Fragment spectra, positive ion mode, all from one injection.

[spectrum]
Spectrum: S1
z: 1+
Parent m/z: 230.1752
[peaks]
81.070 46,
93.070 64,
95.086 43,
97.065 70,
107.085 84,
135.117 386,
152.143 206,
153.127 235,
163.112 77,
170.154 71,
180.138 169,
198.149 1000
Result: Likely formula C12H23NO3 ([M+H]+, ion C12H24NO3+). Class: Fatty Acyls. Eluted at 437 s.
Peak formulas, by exact mass: 198.149: C11H20NO2+ loss of CH4O; 180.138: C11H18NO+ loss of CH6O2; 170.154: C10H20NO+ loss of C2H4O2; 163.112: C11H15O+ loss of CH9NO2; 153.127: C10H17O+ loss of C2H7NO2; 152.143: C10H18N+ loss of C2H6O3; 135.117: C10H15+ loss of C2H9NO3; 107.085: C8H11+; 97.065: C6H9O+; 95.086: C7H11+; 93.070: C7H9+; 81.070: C6H9+

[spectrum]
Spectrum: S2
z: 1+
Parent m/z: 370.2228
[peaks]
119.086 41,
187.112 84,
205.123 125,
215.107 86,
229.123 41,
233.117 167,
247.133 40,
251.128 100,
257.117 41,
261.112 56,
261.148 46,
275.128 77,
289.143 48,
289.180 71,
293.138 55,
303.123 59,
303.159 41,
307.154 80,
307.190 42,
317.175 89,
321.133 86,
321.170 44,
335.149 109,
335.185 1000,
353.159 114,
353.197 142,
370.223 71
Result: Likely formula C19H28O6 ([M+NH4]+, ion C19H32NO6+). Eluted at 439 s.
Peak formulas, by exact mass: 370.223: precursor; 353.197: C19H29O6+ loss of NH3; 335.185: C19H27O5+ loss of H2O + NH3; 321.170: C18H25O5+ loss of CH7NO; 317.175: C19H25O4+ loss of 2 H2O + NH3; 307.190: C18H27O4+ loss of CH5NO2; 307.154: C17H23O5+ loss of C2H9NO; 303.159: C18H23O4+ loss of CH9NO2; 293.138: C16H21O5+ loss of C3H11NO; 289.180: C18H25O3+ loss of CH7NO3; 289.143: C17H21O4+ loss of C2H11NO2; 275.128: C16H19O4+ loss of C3H13NO2; 261.148: C16H21O3+; 257.117: C16H17O3+; 251.128: C14H19O4+; 205.123: C13H17O2+; 187.112: C13H15O+; 119.086: C9H11+

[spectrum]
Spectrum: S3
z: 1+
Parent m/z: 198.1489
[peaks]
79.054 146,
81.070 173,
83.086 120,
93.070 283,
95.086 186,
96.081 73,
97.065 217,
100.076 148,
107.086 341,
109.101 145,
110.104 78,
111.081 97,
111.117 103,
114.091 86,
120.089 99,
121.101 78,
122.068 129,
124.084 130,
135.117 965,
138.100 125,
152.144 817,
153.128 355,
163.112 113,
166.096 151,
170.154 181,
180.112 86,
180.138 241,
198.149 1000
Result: Composition C11H20NO2+; not identified further. Eluted at 439 s.
Peak formulas, by exact mass: 198.149: precursor; 180.138: C11H18NO+ loss of H2O; 170.154: C10H20NO+ loss of CO; 163.112: C11H15O+ loss of H2O + NH3; 153.128: C10H17O+ loss of CH3NO; 152.144: C10H18N+ loss of CH2O2; 135.117: C10H15+ loss of CH5NO2; 121.101: C9H13+ loss of C2H7NO2; 114.091: C6H12NO+ loss of C5H8O; 111.117: C8H15+ loss of C3H5NO2; 111.081: C7H11O+ loss of C4H9NO; 109.101: C8H13+ loss of C3H7NO2; 107.086: C8H11+ loss of C3H9NO2; 100.076: C5H10NO+ loss of C6H10O; 97.065: C6H9O+; 96.081: C6H10N+; 95.086: C7H11+; 93.070: C7H9+; 83.086: C6H11+; 81.070: C6H9+; 79.054: C6H7+

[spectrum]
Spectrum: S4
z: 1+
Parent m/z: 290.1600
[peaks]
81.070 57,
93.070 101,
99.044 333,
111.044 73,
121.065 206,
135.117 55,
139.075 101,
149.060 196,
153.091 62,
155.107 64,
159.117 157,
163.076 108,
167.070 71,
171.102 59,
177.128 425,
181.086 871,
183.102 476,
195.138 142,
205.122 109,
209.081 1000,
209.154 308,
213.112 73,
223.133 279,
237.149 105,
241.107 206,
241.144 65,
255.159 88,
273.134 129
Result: Likely formula C13H20O6 ([M+NH4]+, ion C13H24NO6+). Eluted at 440 s.
Possible structures for C13H20O6 [M+NH4]+ (probability): trimethyl hept-4-ene-1,1,7-tricarboxylate, COC(=O)CCC=CCCC(C(=O)OC)C(=O)OC (0.11); C=C(C(=O)OC)C(CCCCC(=O)OC)C(=O)OC (in silico) (0.03); none of these (0.86)
Peak formulas, by exact mass: 273.134: C13H21O6+ loss of NH3; 241.107: C12H17O5+ loss of CH7NO; 213.112: C11H17O4+ loss of C2H7NO2; 209.081: C11H13O4+ loss of C2H11NO2; 195.138: C12H19O2+ loss of CH5NO4; 183.102: C10H15O3+; 181.086: C10H13O3+; 177.128: C12H17O+; 171.102: C9H15O3+; 163.076: C10H11O2+; 159.117: C12H15+; 155.107: C9H15O2+; 153.091: C9H13O2+; 149.060: C9H9O2+; 139.075: C8H11O2+; 135.117: C10H15+; 121.065: C8H9O+; 111.044: C6H7O2+; 99.044: C5H7O2+; 93.070: C7H9+; 81.070: C6H9+

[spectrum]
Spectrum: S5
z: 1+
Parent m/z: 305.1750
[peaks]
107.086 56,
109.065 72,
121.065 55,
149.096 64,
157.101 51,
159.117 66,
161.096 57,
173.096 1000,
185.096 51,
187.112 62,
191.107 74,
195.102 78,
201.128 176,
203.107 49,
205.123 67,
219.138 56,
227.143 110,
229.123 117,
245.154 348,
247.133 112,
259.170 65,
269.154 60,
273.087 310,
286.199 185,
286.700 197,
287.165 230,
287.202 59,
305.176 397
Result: Composition C18H25O4+; not identified further. Eluted at 441 s.
Peak formulas, by exact mass: 305.176: precursor; 287.165: C18H23O3+ loss of H2O; 269.154: C18H21O2+ loss of 2 H2O; 259.170: C17H23O2+ loss of CH2O2; 247.133: C15H19O3+ loss of C3H6O; 245.154: C16H21O2+ loss of C2H4O2; 229.123: C15H17O2+ loss of C3H8O2; 227.143: C16H19O+ loss of C2H6O3; 219.138: C14H19O2+ loss of C4H6O2; 205.123: C13H17O2+; 203.107: C13H15O2+; 201.128: C14H17O+; 195.102: C11H15O3+; 191.107: C12H15O2+; 187.112: C13H15O+; 185.096: C13H13O+; 173.096: C12H13O+; 161.096: C11H13O+; 159.117: C12H15+; 157.101: C12H13+; 149.096: C10H13O+; 121.065: C8H9O+; 109.065: C7H9O+; 107.086: C8H11+

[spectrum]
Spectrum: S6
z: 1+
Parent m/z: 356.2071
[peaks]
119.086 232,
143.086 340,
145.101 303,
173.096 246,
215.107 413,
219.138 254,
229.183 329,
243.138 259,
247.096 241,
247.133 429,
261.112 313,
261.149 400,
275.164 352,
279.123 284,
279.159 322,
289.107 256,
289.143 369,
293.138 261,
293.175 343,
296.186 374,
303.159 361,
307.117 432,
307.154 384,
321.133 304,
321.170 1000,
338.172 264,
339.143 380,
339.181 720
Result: Composition C18H30NO6+; not identified further. Eluted at 441 s.
Peak formulas, by exact mass: 339.181: C18H27O6+ loss of NH3; 338.172: C18H26O6+•; 321.170: C18H25O5+ loss of H2O + NH3; 307.154: C17H23O5+ loss of CH7NO; 303.159: C18H23O4+ loss of 2 H2O + NH3; 296.186: C16H26NO4+ loss of C2H4O2; 293.175: C17H25O4+ loss of CH5NO2; 293.138: C16H21O5+ loss of C2H9NO; 289.143: C17H21O4+ loss of CH9NO2; 279.159: C16H23O4+ loss of C2H7NO2; 279.123: C15H19O5+ loss of C3H11NO; 275.164: C17H23O3+ loss of CH7NO3; 261.149: C16H21O3+ loss of C2H9NO3; 261.112: C15H17O4+ loss of C3H13NO2; 247.133: C15H19O3+; 243.138: C16H19O2+; 229.183: C16H23N+•; 219.138: C14H19O2+; 173.096: C12H13O+; 145.101: C11H13+; 143.086: C11H11+; 119.086: C9H11+

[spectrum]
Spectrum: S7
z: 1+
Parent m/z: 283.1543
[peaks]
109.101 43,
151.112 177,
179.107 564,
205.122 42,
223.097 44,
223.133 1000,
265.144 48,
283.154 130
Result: Composition C15H23O5+; not identified further. Eluted at 441 s.
Peak formulas, by exact mass: 283.154: precursor; 265.144: C15H21O4+ loss of H2O; 223.133: C13H19O3+ loss of C2H4O2; 223.097: C12H15O4+ loss of C3H8O; 205.122: C13H17O2+ loss of C2H6O3; 179.107: C11H15O2+; 151.112: C10H15O+; 109.101: C8H13+

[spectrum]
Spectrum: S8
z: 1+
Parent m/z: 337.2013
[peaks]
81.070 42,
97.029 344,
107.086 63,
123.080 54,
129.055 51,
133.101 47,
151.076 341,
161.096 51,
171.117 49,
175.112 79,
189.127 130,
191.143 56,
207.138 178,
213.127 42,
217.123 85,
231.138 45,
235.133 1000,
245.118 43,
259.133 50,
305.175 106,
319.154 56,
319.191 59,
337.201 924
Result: Composition C19H29O5+; not identified further. Eluted at 442 s.
Peak formulas, by exact mass: 337.201: precursor; 319.191: C19H27O4+ loss of H2O; 305.175: C18H25O4+ loss of CH4O; 259.133: C16H19O3+ loss of C3H10O2; 235.133: C14H19O3+; 231.138: C15H19O2+; 217.123: C14H17O2+; 207.138: C13H19O2+; 191.143: C13H19O+; 189.127: C13H17O+; 175.112: C12H15O+; 171.117: C13H15+; 161.096: C11H13O+; 151.076: C9H11O2+; 133.101: C10H13+; 129.055: C6H9O3+; 123.080: C8H11O+; 107.086: C8H11+; 97.029: C5H5O2+; 81.070: C6H9+

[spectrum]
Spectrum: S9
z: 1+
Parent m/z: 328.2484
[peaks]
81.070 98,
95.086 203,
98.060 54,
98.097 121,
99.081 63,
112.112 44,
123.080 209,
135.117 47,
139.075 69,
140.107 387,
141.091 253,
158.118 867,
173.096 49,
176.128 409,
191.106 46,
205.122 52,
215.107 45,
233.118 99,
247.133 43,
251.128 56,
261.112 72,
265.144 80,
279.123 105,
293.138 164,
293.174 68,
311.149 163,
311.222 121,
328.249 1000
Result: Composition C18H34NO4+; not identified further. Eluted at 444 s.
Peak formulas, by exact mass: 328.249: precursor; 311.222: C18H31O4+ loss of NH3; 176.128: C8H18NO3+; 173.096: C12H13O+; 158.118: C8H16NO2+; 141.091: C8H13O2+; 140.107: C8H14NO+; 139.075: C8H11O2+; 135.117: C10H15+; 123.080: C8H11O+; 112.112: C7H14N+; 99.081: C6H11O+; 98.097: C6H12N+; 98.060: C5H8NO+; 95.086: C7H11+; 81.070: C6H9+

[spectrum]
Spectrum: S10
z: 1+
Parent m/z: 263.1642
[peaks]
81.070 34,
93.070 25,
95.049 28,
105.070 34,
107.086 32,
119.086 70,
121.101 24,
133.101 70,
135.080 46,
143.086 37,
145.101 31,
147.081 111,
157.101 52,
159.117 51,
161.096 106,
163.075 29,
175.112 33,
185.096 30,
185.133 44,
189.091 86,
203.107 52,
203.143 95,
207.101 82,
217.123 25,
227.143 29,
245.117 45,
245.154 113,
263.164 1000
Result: Composition C16H23O3+; not identified further. Eluted at 447 s.
Peak formulas, by exact mass: 263.164: precursor; 245.154: C16H21O2+ loss of H2O; 227.143: C16H19O+ loss of 2 H2O; 217.123: C14H17O2+ loss of C2H6O; 207.101: C12H15O3+ loss of C4H8; 203.143: C14H19O+ loss of C2H4O2; 203.107: C13H15O2+ loss of C3H8O; 189.091: C12H13O2+ loss of C4H10O; 185.133: C14H17+ loss of C2H6O3; 185.096: C13H13O+ loss of C3H10O2; 175.112: C12H15O+ loss of C4H8O2; 163.075: C10H11O2+; 161.096: C11H13O+; 159.117: C12H15+; 157.101: C12H13+; 147.081: C10H11O+; 145.101: C11H13+; 143.086: C11H11+; 135.080: C9H11O+; 133.101: C10H13+; 121.101: C9H13+; 119.086: C9H11+; 107.086: C8H11+; 105.070: C8H9+; 95.049: C6H7O+; 93.070: C7H9+; 81.070: C6H9+

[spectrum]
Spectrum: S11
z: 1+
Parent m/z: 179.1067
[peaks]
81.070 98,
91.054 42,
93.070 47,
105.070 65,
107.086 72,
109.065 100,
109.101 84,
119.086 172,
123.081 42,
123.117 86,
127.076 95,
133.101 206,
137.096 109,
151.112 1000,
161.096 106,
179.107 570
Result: Composition C11H15O2+; not identified further. Eluted at 448 s.
Peak formulas, by exact mass: 179.107: precursor; 161.096: C11H13O+ loss of H2O; 151.112: C10H15O+ loss of CO; 137.096: C9H13O+ loss of C2H2O; 133.101: C10H13+ loss of CH2O2; 127.076: C7H11O2+ loss of C4H4; 123.117: C9H15+ loss of C2O2; 123.081: C8H11O+ loss of C3H4O; 119.086: C9H11+ loss of C2H4O2; 109.101: C8H13+ loss of C3H2O2; 109.065: C7H9O+ loss of C4H6O; 107.086: C8H11+ loss of C3H4O2; 105.070: C8H9+ loss of C3H6O2; 93.070: C7H9+ loss of C4H6O2; 91.054: C7H7+ loss of C4H8O2; 81.070: C6H9+ loss of C5H6O2

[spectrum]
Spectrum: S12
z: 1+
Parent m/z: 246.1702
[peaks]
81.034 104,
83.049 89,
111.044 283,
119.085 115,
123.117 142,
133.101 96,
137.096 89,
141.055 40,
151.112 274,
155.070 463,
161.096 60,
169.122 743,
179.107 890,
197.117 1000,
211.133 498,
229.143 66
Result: Composition C12H24NO4+; not identified further. Eluted at 449 s.
Peak formulas, by exact mass: 229.143: C12H21O4+ loss of NH3; 211.133: C12H19O3+ loss of H2O + NH3; 197.117: C11H17O3+ loss of CH7NO; 179.107: C11H15O2+ loss of CH9NO2; 169.122: C10H17O2+ loss of C2H7NO2; 161.096: C11H13O+ loss of CH11NO3; 151.112: C10H15O+ loss of C2H9NO3; 137.096: C9H13O+; 133.101: C10H13+; 123.117: C9H15+; 119.085: C9H11+; 111.044: C6H7O2+; 83.049: C5H7O+; 81.034: C5H5O+

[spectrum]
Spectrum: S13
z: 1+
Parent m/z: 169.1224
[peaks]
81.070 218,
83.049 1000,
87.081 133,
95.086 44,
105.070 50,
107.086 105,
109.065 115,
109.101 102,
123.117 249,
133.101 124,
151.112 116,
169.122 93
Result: Composition C10H17O2+; not identified further. Eluted at 450 s.
Peak formulas, by exact mass: 169.122: precursor; 151.112: C10H15O+ loss of H2O; 133.101: C10H13+ loss of 2 H2O; 123.117: C9H15+ loss of CH2O2; 109.101: C8H13+ loss of C2H4O2; 109.065: C7H9O+ loss of C3H8O; 107.086: C8H11+ loss of C2H6O2; 105.070: C8H9+ loss of C2H8O2; 95.086: C7H11+ loss of C3H6O2; 87.081: C5H11O+ loss of C5H6O; 83.049: C5H7O+ loss of C5H10O; 81.070: C6H9+ loss of C4H8O2

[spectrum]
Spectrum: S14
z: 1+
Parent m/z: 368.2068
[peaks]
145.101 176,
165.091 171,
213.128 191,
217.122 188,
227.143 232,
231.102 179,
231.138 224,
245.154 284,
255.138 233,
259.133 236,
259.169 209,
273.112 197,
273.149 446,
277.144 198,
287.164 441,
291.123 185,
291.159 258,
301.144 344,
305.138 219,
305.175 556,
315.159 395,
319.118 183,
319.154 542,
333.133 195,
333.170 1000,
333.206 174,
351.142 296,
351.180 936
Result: Likely formula C19H26O6 ([M+NH4]+, ion C19H30NO6+). Eluted at 451 s.
Peak formulas, by exact mass: 351.180: C19H27O6+ loss of NH3; 333.170: C19H25O5+ loss of H2O + NH3; 319.154: C18H23O5+ loss of CH7NO; 315.159: C19H23O4+ loss of 2 H2O + NH3; 305.175: C18H25O4+ loss of CH5NO2; 305.138: C17H21O5+ loss of C2H9NO; 301.144: C18H21O4+ loss of CH9NO2; 291.159: C17H23O4+ loss of C2H7NO2; 291.123: C16H19O5+ loss of C3H11NO; 287.164: C18H23O3+ loss of CH7NO3; 277.144: C16H21O4+ loss of C3H9NO2; 273.149: C17H21O3+ loss of C2H9NO3; 273.112: C16H17O4+ loss of C3H13NO2; 259.169: C17H23O2+; 259.133: C16H19O3+; 255.138: C17H19O2+; 245.154: C16H21O2+; 231.138: C15H19O2+; 227.143: C16H19O+; 217.122: C14H17O2+; 165.091: C10H13O2+; 145.101: C11H13+

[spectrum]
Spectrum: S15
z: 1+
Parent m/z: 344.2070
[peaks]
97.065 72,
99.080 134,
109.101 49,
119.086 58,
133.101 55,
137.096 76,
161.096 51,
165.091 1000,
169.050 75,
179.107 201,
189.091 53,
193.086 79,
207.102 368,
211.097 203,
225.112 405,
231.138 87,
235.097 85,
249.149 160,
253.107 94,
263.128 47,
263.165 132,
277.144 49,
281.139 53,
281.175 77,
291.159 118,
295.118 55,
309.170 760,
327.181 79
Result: Likely formula C17H26O6 ([M+NH4]+, ion C17H30NO6+). Eluted at 454 s.
Peak formulas, by exact mass: 327.181: C17H27O6+ loss of NH3; 309.170: C17H25O5+ loss of H2O + NH3; 291.159: C17H23O4+ loss of 2 H2O + NH3; 281.175: C16H25O4+ loss of CH5NO2; 281.139: C15H21O5+ loss of C2H9NO; 277.144: C16H21O4+ loss of CH9NO2; 263.165: C16H23O3+ loss of CH7NO3; 263.128: C15H19O4+ loss of C2H11NO2; 249.149: C15H21O3+ loss of C2H9NO3; 231.138: C15H19O2+; 225.112: C12H17O4+; 211.097: C11H15O4+; 189.091: C12H13O2+; 179.107: C11H15O2+; 169.050: C8H9O4+; 165.091: C10H13O2+; 161.096: C11H13O+; 137.096: C9H13O+; 133.101: C10H13+; 119.086: C9H11+; 109.101: C8H13+; 99.080: C6H11O+; 97.065: C6H9O+

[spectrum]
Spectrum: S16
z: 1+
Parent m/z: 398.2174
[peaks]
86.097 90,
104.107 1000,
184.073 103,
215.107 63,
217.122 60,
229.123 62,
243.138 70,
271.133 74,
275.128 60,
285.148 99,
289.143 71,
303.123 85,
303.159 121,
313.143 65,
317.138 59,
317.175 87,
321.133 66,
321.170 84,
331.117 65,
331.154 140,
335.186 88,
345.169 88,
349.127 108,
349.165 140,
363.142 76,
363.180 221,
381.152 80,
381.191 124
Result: Composition C20H32NO7+; not identified further. Eluted at 454 s.
Peak formulas, by exact mass: 381.191: C20H29O7+ loss of NH3; 363.180: C20H27O6+ loss of H2O + NH3; 349.165: C19H25O6+ loss of CH7NO; 345.169: C20H25O5+ loss of 2 H2O + NH3; 335.186: C19H27O5+ loss of CH5NO2; 331.154: C19H23O5+ loss of CH9NO2; 321.170: C18H25O5+ loss of C2H7NO2; 321.133: C17H21O6+ loss of C3H11NO; 317.175: C19H25O4+ loss of CH7NO3; 317.138: C18H21O5+ loss of C2H11NO2; 313.143: C19H21O4+ loss of CH11NO3; 303.159: C18H23O4+ loss of C2H9NO3; 303.123: C17H19O5+ loss of C3H13NO2; 289.143: C17H21O4+; 285.148: C18H21O3+; 271.133: C17H19O3+; 217.122: C14H17O2+; 215.107: C14H15O2+; 184.073: C9H12O4+•

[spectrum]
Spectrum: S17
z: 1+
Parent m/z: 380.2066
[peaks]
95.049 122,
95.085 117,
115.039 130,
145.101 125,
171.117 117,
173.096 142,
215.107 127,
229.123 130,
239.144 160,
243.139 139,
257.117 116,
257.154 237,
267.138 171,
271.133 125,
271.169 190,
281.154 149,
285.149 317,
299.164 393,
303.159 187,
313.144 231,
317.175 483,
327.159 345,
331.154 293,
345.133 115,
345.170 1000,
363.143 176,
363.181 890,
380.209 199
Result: Likely formula C20H26O6 ([M+NH4]+, ion C20H30NO6+). Eluted at 454 s.
Peak formulas, by exact mass: 380.209: precursor; 363.181: C20H27O6+ loss of NH3; 345.170: C20H25O5+ loss of H2O + NH3; 331.154: C19H23O5+ loss of CH7NO; 327.159: C20H23O4+ loss of 2 H2O + NH3; 317.175: C19H25O4+ loss of CH5NO2; 313.144: C19H21O4+ loss of CH9NO2; 303.159: C18H23O4+ loss of C2H7NO2; 299.164: C19H23O3+ loss of CH7NO3; 285.149: C18H21O3+ loss of C2H9NO3; 281.154: C19H21O2+ loss of CH9NO4; 271.169: C18H23O2+; 271.133: C17H19O3+; 267.138: C18H19O2+; 257.154: C17H21O2+; 243.139: C16H19O2+; 239.144: C17H19O+; 229.123: C15H17O2+; 215.107: C14H15O2+; 173.096: C12H13O+; 171.117: C13H15+; 145.101: C11H13+; 115.039: C5H7O3+; 95.085: C7H11+; 95.049: C6H7O+

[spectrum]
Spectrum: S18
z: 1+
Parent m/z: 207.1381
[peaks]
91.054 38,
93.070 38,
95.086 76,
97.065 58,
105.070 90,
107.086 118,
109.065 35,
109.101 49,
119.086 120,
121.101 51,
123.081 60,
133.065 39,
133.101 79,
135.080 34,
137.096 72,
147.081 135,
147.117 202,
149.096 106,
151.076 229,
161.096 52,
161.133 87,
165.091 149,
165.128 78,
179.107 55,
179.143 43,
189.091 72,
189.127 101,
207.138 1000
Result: Composition C13H19O2+; not identified further. Eluted at 455 s.
Peak formulas, by exact mass: 207.138: precursor; 189.127: C13H17O+ loss of H2O; 179.143: C12H19O+ loss of CO; 179.107: C11H15O2+ loss of C2H4; 165.128: C11H17O+ loss of C2H2O; 165.091: C10H13O2+ loss of C3H6; 161.133: C12H17+ loss of CH2O2; 161.096: C11H13O+ loss of C2H6O; 151.076: C9H11O2+ loss of C4H8; 149.096: C10H13O+ loss of C3H6O; 147.117: C11H15+ loss of C2H4O2; 147.081: C10H11O+ loss of C3H8O; 137.096: C9H13O+ loss of C4H6O; 135.080: C9H11O+ loss of C4H8O; 133.101: C10H13+ loss of C3H6O2; 133.065: C9H9O+ loss of C4H10O; 123.081: C8H11O+ loss of C5H8O; 121.101: C9H13+ loss of C4H6O2; 119.086: C9H11+ loss of C4H8O2; 109.101: C8H13+ loss of C5H6O2; 109.065: C7H9O+ loss of C6H10O; 107.086: C8H11+; 105.070: C8H9+; 97.065: C6H9O+; 95.086: C7H11+; 93.070: C7H9+; 91.054: C7H7+

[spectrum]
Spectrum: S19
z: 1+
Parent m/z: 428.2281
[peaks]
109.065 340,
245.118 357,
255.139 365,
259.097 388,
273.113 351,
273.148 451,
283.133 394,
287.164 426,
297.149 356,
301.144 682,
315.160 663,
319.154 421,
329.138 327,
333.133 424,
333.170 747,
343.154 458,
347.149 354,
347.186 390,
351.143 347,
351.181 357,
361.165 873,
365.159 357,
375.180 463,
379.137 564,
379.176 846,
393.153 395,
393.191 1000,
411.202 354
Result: Likely formula C21H30O8 ([M+NH4]+, ion C21H34NO8+). Eluted at 457 s.
Peak formulas, by exact mass: 411.202: C21H31O8+ loss of NH3; 393.191: C21H29O7+ loss of H2O + NH3; 379.176: C20H27O7+ loss of CH7NO; 375.180: C21H27O6+ loss of 2 H2O + NH3; 365.159: C19H25O7+ loss of C2H9NO; 361.165: C20H25O6+ loss of CH9NO2; 351.181: C19H27O6+ loss of C2H7NO2; 351.143: C18H23O7+ loss of C3H11NO; 347.186: C20H27O5+ loss of CH7NO3; 347.149: C19H23O6+ loss of C2H11NO2; 343.154: C20H23O5+ loss of CH11NO3; 333.170: C19H25O5+ loss of C2H9NO3; 333.133: C18H21O6+ loss of C3H13NO2; 329.138: C19H21O5+ loss of C2H13NO3; 319.154: C18H23O5+; 315.160: C19H23O4+; 301.144: C18H21O4+; 297.149: C19H21O3+; 287.164: C18H23O3+; 283.133: C18H19O3+; 109.065: C7H9O+

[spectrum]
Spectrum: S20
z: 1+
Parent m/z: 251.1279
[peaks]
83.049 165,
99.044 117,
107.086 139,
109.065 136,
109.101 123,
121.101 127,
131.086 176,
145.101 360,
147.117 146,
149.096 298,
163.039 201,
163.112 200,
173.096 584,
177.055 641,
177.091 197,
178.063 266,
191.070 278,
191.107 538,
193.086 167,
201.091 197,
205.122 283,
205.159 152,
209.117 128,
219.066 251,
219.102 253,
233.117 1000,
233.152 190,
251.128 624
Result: Likely formula C14H18O4 ([M+H]+, ion C14H19O4+). Eluted at 457 s.
Peak formulas, by exact mass: 251.128: precursor; 233.117: C14H17O3+ loss of H2O; 219.102: C13H15O3+ loss of CH4O; 209.117: C12H17O3+ loss of C2H2O; 205.122: C13H17O2+ loss of CH2O2; 201.091: C13H13O2+ loss of CH6O2; 193.086: C11H13O3+ loss of C3H6O; 191.107: C12H15O2+ loss of C2H4O2; 191.070: C11H11O3+ loss of C3H8O; 178.063: C10H10O3+•; 177.091: C11H13O2+ loss of C3H6O2; 177.055: C10H9O3+ loss of C4H10O; 173.096: C12H13O+ loss of C2H6O3; 163.112: C11H15O+ loss of C3H4O3; 163.039: C9H7O3+ loss of C5H12O; 149.096: C10H13O+; 147.117: C11H15+; 145.101: C11H13+; 131.086: C10H11+; 121.101: C9H13+; 109.101: C8H13+; 109.065: C7H9O+; 107.086: C8H11+; 99.044: C5H7O2+; 83.049: C5H7O+

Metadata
Source given for the study: Ocean Environmental Samples
Acquired on: Q Exactive
Study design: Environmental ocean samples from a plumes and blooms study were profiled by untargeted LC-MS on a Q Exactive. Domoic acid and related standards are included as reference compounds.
Sample metadata: method: Q Exactive LC-MS
Dataset: 220420 PlumesBlooms EnvMetabOrbi
